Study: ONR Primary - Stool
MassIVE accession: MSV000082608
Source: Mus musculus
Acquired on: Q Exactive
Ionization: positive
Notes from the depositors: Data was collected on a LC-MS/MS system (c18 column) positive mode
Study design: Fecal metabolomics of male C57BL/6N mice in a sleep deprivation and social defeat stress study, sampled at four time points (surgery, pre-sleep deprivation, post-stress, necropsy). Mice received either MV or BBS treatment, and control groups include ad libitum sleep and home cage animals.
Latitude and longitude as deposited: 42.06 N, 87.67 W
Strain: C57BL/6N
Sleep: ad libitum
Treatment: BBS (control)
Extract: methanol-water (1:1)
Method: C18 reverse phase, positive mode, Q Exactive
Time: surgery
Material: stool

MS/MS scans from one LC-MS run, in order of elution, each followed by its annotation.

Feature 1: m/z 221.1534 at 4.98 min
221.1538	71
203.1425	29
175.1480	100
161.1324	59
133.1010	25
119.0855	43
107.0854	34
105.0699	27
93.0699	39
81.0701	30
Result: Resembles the [M+H-2H2O]+ spectrum of 5-hydroxyculmorin (CC1(C)C(O)CCC2(C)C3C(O)CC2(C)C(O)C31, m/z 219.1743); the precursor differs by +O -CH2. Ion formula C14H21O2+. The formula is firmer than the structure.
Fragment ions: 221.1538: C14H21O2+ precursor | 203.1425: C14H19O+ (loss of H2O) | 175.1480: C13H19+ (loss of CH2O2) | 161.1324: C12H17+ (loss of C2H4O2) | 133.1010: C10H13+ (loss of C4H8O2) | 119.0855: C9H11+ (loss of C5H10O2) | 107.0854: C8H11+ (loss of C6H10O2) | 105.0699: C8H9+ (loss of C6H12O2) | 93.0699: C7H9+ (loss of C7H12O2) | 81.0701: C6H9+ (loss of C8H12O2)

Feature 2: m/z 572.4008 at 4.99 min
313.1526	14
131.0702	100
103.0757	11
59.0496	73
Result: C27H58NO11+; most likely C27H54O11 as [M+NH4]+. No structure assigned.
Fragment ions: 313.1526: C15H23NO6+• | 131.0702: C6H11O3+ | 103.0757: C5H11O2+ | 59.0496: C3H7O+
Candidates for C27H54O11 [M+NH4]+, with the chance of each: CC(O)COC(C)COC(C)COC(C)COC(C)COC(C)COC(C)COC(C)COC(C)C(=O)O (in silico), p=0.10 | CC(O)COC(C)COC(C)COC(C)C(=O)OC(C)COC(C)COC(C)COC(C)COC(C)CO, p=0.08 | CC(O)COC(C)COC(C)COC(C)COC(C)COC(C)COC(C)COC(C)COCCC(=O)O, p=0.07 | none of these, p=0.75

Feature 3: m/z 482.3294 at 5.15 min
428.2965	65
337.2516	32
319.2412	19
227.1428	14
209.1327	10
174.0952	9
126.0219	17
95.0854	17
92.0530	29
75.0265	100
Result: C27H48NO4S+; most likely C27H47NO4S as [M+H]+. No structure assigned.
Fragment ions: 428.2965: C27H42NOS+ (loss of 3 H2O) | 337.2516: C24H33O+ (loss of C3H15NO3S) | 319.2412: C24H31+ (loss of C3H17NO4S) | 227.1428: C16H19O+ | 209.1327: C16H17+ | 174.0952: C8H16NOS+ | 126.0219: C2H8NO3S+ | 95.0854: C7H11+ | 92.0530: C3H10NS+ | 75.0265: C3H7S+
Candidates for C27H47NO4S [M+H]+, with the chance of each: CSCCNC(=O)CCC(C)C1CCC2C3C(O)CC4CC(O)CCC4(C)C3CC(O)C12C, p=0.45 | CSCCNC(=O)CCC(C)C1CCC2C3C(O)C(O)C4CC(O)CCC4(C)C3CCC12C, p=0.14 | CSCCNC(=O)CCC(C)C1C(O)CC2C3C(O)CC4CC(O)CCC4(C)C3CCC21C (in silico), p=0.03 | none of these, p=0.38

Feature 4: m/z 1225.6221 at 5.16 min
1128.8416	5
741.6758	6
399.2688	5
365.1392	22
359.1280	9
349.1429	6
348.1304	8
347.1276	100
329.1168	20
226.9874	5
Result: Not annotated.

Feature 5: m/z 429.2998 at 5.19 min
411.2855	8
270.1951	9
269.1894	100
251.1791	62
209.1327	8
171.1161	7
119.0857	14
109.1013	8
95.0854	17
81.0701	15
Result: The ion is C27H41O4+. Possibly formed in the source.
Fragment ions: 269.1894: C19H25O+ (loss of C8H16O3) | 251.1791: C19H23+ (loss of C8H18O4) | 209.1327: C16H17+ | 171.1161: C13H15+ | 119.0857: C9H11+ | 109.1013: C8H13+ | 95.0854: C7H11+ | 81.0701: C6H9+

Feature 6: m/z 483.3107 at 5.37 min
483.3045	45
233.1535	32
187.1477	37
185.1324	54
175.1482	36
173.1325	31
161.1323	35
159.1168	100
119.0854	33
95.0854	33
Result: The ion is C30H43O5+.
Fragment ions: 483.3045: C30H43O5+ precursor | 233.1535: C15H21O2+ | 187.1477: C14H19+ | 185.1324: C14H17+ | 175.1482: C13H19+ | 173.1325: C13H17+ | 161.1323: C12H17+ | 159.1168: C12H15+ | 119.0854: C9H11+ | 95.0854: C7H11+

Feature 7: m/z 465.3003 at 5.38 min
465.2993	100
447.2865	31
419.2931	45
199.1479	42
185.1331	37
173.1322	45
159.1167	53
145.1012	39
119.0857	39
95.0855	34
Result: The ion is C30H41O4+.
Fragment ions: 465.2993: C30H41O4+ precursor | 419.2931: C29H39O2+ (loss of CH2O2) | 199.1479: C15H19+ | 185.1331: C14H17+ | 173.1322: C13H17+ | 159.1167: C12H15+ | 145.1012: C11H13+ | 119.0857: C9H11+ | 95.0855: C7H11+

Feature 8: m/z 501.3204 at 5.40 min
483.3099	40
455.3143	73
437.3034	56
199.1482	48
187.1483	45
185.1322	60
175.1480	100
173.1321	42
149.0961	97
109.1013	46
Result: Level 3: related to the [M+H]+ ion of ilexgeninA, CC1CCC2(C(=O)O)CCC3(C)C(=CCC4C5(C)CCC(O)C(C)(C(=O)O)C5CCC43C)C2C1(C)O, with -H2 (-2.0157 Da). Formula C30H44O6, [M+H]+. Treat the relationship as a lead only.
Fragment ions: 483.3099: C30H43O5+ (loss of H2O) | 437.3034: C29H41O3+ (loss of CH2O2 + H2O) | 199.1482: C15H19+ | 187.1483: C14H19+ | 185.1322: C14H17+ | 175.1480: C13H19+ | 173.1321: C13H17+ | 109.1013: C8H13+
